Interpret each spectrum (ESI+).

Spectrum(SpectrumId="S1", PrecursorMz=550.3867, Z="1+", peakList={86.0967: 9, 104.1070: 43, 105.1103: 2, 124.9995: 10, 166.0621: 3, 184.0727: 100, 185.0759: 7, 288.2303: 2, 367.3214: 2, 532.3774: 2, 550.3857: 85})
lysophosphatidylcholine; LPC 20:1; C28H56NO7P; [M+H]+. RT 736 s.
Annotated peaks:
550.3857 = C28H57NO7P+ (precursor)
184.0727 = C5H15NO4P+
124.9995 = C2H6O4P+
104.1070 = C5H14NO+
86.0967 = C5H12N+

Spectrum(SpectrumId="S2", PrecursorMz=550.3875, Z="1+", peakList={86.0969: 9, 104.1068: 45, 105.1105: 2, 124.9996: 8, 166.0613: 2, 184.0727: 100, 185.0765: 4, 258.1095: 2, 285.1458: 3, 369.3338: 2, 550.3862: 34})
Lipid: LPC 20:1 (C28H56NO7P, [M+H]+). Double-bond position and branching are not determined. RT 739 s.
Annotated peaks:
550.3862 = C28H57NO7P+ (precursor)
184.0727 = C5H15NO4P+
124.9996 = C2H6O4P+
104.1068 = C5H14NO+
86.0969 = C5H12N+

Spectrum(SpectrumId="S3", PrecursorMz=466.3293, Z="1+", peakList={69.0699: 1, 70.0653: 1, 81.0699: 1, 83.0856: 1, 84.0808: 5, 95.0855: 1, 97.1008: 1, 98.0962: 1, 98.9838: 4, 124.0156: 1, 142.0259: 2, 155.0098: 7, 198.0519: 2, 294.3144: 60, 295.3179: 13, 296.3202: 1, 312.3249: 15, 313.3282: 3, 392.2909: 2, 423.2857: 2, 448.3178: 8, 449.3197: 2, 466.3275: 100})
The ion is C23H49NO6P+. Class: Glycerophospholipids. Confidence 1.00. RT 740 s.
Annotated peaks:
466.3275 = C23H49NO6P+ (precursor)
448.3178 = C23H47NO5P+ (loss of H2O)
312.3249 = C20H42NO+ (loss of C3H7O5P)
294.3144 = C20H40N+ (loss of C3H9O6P)
155.0098 = C3H8O5P+
98.9838 = H4O4P+
84.0808 = C5H10N+

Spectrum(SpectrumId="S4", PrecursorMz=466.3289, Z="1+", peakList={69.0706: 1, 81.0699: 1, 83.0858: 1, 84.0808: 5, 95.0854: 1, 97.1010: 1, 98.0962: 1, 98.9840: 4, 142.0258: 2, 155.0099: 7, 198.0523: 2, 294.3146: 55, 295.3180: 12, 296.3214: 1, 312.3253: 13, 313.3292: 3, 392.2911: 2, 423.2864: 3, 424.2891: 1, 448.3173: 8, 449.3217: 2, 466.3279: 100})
The ion is C23H49NO6P+. Class: Glycerophospholipids. Confidence 1.00. RT 742 s.
Annotated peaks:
466.3279 = C23H49NO6P+ (precursor)
448.3173 = C23H47NO5P+ (loss of H2O)
423.2864 = C21H44O6P+ (loss of C2H5N)
312.3253 = C20H42NO+ (loss of C3H7O5P)
294.3146 = C20H40N+ (loss of C3H9O6P)
198.0523 = C5H13NO5P+
155.0099 = C3H8O5P+
98.9840 = H4O4P+
84.0808 = C5H10N+

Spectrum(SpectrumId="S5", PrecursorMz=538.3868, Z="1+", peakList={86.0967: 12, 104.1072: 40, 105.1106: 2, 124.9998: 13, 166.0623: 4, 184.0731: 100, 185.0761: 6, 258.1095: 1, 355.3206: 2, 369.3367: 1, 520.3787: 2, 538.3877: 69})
Lipid: LPC 19:0 (C27H56NO7P, [M+H]+). The spectrum gives chain length, not branching or attachment site. RT 747 s.
Annotated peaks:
538.3877 = C27H57NO7P+ (precursor)
184.0731 = C5H15NO4P+
124.9998 = C2H6O4P+
104.1072 = C5H14NO+
86.0967 = C5H12N+

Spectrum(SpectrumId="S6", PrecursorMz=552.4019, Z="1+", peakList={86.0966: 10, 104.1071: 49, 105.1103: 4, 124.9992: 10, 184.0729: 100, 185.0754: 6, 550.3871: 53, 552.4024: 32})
Fragments are those of a lysophosphatidylcholine. Mass fits LPC 20:0, C28H58NO7P, as [M+H]+. RT 748 s.
Annotated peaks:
552.4024 = C28H59NO7P+ (precursor)
184.0729 = C5H15NO4P+
124.9992 = C2H6O4P+
104.1071 = C5H14NO+
86.0966 = C5H12N+

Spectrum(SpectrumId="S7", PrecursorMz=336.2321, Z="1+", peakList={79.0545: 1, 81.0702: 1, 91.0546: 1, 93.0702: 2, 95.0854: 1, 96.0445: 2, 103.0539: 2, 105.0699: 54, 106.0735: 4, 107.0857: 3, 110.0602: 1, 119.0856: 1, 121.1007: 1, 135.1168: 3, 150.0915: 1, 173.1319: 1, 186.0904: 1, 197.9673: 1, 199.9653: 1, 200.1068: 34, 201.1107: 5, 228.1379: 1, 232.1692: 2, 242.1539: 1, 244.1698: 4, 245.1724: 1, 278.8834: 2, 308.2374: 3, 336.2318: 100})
Ion C23H30NO+, likely [M+H]+ of C23H29NO; structure open. Confidence 0.91. RT 763 s.
Annotated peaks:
336.2318 = C23H30NO+ (precursor)
308.2374 = C22H30N+ (loss of CO)
244.1698 = C16H22NO+ (loss of C7H8)
200.1068 = C13H14NO+ (loss of C10H16)
135.1168 = C10H15+
107.0857 = C8H11+
105.0699 = C8H9+
96.0445 = C5H6NO+
93.0702 = C7H9+
Candidates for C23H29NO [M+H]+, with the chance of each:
C=C1CCCC2(C)CC3C(=C(C)C(=O)N3CCc3ccccc3)CC12 (in silico): 0.08
C=C1C=CCC(C)(C)C1CCC1=CCN(CCc2ccccc2)C1=O (in silico): 0.04
other: 0.88

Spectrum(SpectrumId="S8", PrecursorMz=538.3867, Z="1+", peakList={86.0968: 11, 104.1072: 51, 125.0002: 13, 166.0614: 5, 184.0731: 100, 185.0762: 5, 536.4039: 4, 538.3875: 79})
Level 3: LPC 19:0 | C27H56NO7P | [M+H]+. RT 763 s.
Annotated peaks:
538.3875 = C27H57NO7P+ (precursor)
184.0731 = C5H15NO4P+
125.0002 = C2H6O4P+
104.1072 = C5H14NO+
86.0968 = C5H12N+

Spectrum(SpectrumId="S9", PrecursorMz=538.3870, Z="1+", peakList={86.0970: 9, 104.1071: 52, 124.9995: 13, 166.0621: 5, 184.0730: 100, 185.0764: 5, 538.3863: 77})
lysophosphatidylcholine; LPC 19:0; C27H56NO7P; [M+H]+. RT 765 s.
Annotated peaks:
538.3863 = C27H57NO7P+ (precursor)
184.0730 = C5H15NO4P+
166.0621 = C5H13NO3P+
124.9995 = C2H6O4P+
104.1071 = C5H14NO+
86.0970 = C5H12N+

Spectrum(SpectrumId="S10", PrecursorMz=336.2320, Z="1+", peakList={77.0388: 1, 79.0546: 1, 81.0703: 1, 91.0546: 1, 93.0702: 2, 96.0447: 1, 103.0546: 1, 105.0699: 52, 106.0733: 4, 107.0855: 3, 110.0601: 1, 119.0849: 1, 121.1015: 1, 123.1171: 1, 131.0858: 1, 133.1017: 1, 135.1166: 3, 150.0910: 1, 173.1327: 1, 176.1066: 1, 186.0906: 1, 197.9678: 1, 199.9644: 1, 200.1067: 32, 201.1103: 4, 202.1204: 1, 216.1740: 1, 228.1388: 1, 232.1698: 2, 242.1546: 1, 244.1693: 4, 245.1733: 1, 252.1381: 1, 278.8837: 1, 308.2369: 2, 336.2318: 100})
Ion C23H30NO+, likely [M+H]+ of C23H29NO; structure open. Confidence 0.91. RT 766 s.
Annotated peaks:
336.2318 = C23H30NO+ (precursor)
308.2369 = C22H30N+ (loss of CO)
244.1693 = C16H22NO+ (loss of C7H8)
200.1067 = C13H14NO+ (loss of C10H16)
135.1166 = C10H15+
107.0855 = C8H11+
105.0699 = C8H9+
93.0702 = C7H9+
Candidates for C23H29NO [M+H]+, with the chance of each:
C=C1CCCC2(C)CC3C(=C(C)C(=O)N3CCc3ccccc3)CC12 (in silico): 0.08
C=C1C=CCC(C)(C)C1CCC1=CCN(CCc2ccccc2)C1=O (in silico): 0.04
other: 0.88

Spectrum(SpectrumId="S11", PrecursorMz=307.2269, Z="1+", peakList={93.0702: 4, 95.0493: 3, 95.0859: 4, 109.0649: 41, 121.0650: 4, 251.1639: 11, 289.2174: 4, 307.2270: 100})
The ion is C19H31O3+. Confidence 0.99. RT 766 s.
Annotated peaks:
307.2270 = C19H31O3+ (precursor)
251.1639 = C15H23O3+ (loss of C4H8)
121.0650 = C8H9O+ (loss of C11H22O2)
109.0649 = C7H9O+ (loss of C12H22O2)
95.0859 = C7H11+
95.0493 = C6H7O+
93.0702 = C7H9+

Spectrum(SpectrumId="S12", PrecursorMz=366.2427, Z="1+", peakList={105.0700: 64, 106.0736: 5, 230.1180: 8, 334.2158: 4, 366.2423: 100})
The ion is C24H32NO2+. Confidence 0.98. RT 778 s.
Annotated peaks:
366.2423 = C24H32NO2+ (precursor)
334.2158 = C23H28NO+ (loss of CH4O)
230.1180 = C14H16NO2+ (loss of C10H16)
105.0700 = C8H9+

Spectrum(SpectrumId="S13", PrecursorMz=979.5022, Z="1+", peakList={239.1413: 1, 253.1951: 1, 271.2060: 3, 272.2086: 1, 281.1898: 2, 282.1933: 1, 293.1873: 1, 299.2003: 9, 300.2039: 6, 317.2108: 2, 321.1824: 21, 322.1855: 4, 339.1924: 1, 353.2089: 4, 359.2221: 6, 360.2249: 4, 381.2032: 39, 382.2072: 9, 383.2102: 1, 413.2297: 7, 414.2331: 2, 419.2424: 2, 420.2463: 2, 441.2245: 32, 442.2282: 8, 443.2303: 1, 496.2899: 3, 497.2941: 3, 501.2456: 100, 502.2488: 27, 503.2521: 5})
The ion is C52H76NaO16+. Class: Prenol lipids. Confidence 0.96. RT 778 s.
Annotated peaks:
501.2456 = C26H38NaO8+
441.2245 = C24H34NaO6+
413.2297 = C23H34NaO5+
381.2032 = C22H30NaO4+
359.2221 = C22H31O4+
321.1824 = C20H26NaO2+
299.2003 = C20H27O2+

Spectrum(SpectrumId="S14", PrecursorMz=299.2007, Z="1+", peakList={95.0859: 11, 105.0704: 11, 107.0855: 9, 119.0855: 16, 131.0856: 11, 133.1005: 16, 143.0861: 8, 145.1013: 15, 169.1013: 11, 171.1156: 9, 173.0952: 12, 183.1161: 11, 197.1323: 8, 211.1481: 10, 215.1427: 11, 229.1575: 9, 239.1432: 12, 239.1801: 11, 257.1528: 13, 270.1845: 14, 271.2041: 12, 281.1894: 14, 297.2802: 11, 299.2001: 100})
The ion is C20H27O2+. Confidence 0.99. RT 780 s.
Annotated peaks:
299.2001 = C20H27O2+ (precursor)
281.1894 = C20H25O+ (loss of H2O)
257.1528 = C17H21O2+ (loss of C3H6)
239.1801 = C18H23+ (loss of C2H4O2)
239.1432 = C17H19O+ (loss of C3H8O)
215.1427 = C15H19O+ (loss of C5H8O)
211.1481 = C16H19+ (loss of C4H8O2)
197.1323 = C15H17+ (loss of C5H10O2)
183.1161 = C14H15+ (loss of C6H12O2)
173.0952 = C12H13O+ (loss of C8H14O)
169.1013 = C13H13+ (loss of C7H14O2)
145.1013 = C11H13+ (loss of C9H14O2)
143.0861 = C11H11+ (loss of C9H16O2)
133.1005 = C10H13+ (loss of C10H14O2)
131.0856 = C10H11+ (loss of C10H16O2)
119.0855 = C9H11+ (loss of C11H16O2)
107.0855 = C8H11+ (loss of C12H16O2)
105.0704 = C8H9+ (loss of C12H18O2)
95.0859 = C7H11+

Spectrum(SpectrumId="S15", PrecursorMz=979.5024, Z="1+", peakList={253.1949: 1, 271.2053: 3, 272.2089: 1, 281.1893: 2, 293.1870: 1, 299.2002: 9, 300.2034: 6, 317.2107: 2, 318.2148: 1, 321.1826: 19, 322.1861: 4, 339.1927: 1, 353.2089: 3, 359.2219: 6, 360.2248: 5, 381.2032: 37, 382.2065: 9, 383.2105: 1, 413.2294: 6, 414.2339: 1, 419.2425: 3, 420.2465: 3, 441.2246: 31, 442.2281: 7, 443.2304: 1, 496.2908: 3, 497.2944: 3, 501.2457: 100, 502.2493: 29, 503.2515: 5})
The ion is C52H76NaO16+. Class: Prenol lipids. Confidence 0.96. RT 780 s.
Annotated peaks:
501.2457 = C26H38NaO8+
441.2246 = C24H34NaO6+
413.2294 = C23H34NaO5+
381.2032 = C22H30NaO4+
359.2219 = C22H31O4+
321.1826 = C20H26NaO2+
299.2002 = C20H27O2+

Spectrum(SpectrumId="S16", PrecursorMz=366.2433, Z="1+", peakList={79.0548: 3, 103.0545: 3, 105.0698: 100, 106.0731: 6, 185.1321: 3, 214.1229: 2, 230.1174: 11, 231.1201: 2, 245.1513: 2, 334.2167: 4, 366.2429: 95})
The ion is C24H32NO2+. Confidence 0.98. RT 781 s.
Annotated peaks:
366.2429 = C24H32NO2+ (precursor)
230.1174 = C14H16NO2+ (loss of C10H16)
105.0698 = C8H9+

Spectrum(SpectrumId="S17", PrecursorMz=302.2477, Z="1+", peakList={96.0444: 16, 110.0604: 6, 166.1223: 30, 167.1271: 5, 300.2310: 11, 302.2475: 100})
The ion is C20H32NO+. Confidence 0.99. RT 788 s.
Annotated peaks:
302.2475 = C20H32NO+ (precursor)
166.1223 = C10H16NO+ (loss of C10H16)
110.0604 = C6H8NO+ (loss of C14H24)
96.0444 = C5H6NO+

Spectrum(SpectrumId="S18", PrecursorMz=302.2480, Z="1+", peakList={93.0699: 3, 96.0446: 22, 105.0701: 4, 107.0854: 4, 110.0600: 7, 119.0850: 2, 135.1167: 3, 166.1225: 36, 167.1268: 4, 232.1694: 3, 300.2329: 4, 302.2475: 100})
The ion is C20H32NO+. Confidence 1.00. RT 790 s.
Annotated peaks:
302.2475 = C20H32NO+ (precursor)
232.1694 = C15H22NO+ (loss of C5H10)
166.1225 = C10H16NO+ (loss of C10H16)
135.1167 = C10H15+ (loss of C10H17NO)
119.0850 = C9H11+ (loss of C11H21NO)
110.0600 = C6H8NO+ (loss of C14H24)
107.0854 = C8H11+ (loss of C12H21NO)
105.0701 = C8H9+ (loss of C12H23NO)
96.0446 = C5H6NO+
93.0699 = C7H9+

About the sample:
Sample origin: Verongula (sponge)
Preparation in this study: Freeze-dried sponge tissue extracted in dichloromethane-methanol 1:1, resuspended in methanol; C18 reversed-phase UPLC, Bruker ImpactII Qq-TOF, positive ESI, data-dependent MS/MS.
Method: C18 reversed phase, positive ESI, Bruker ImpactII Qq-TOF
Extract: dichloromethane-methanol (1:1)
Material: frozen sponge tissue
Study: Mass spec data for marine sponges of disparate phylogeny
Keywords: Marine sponge, Natural products
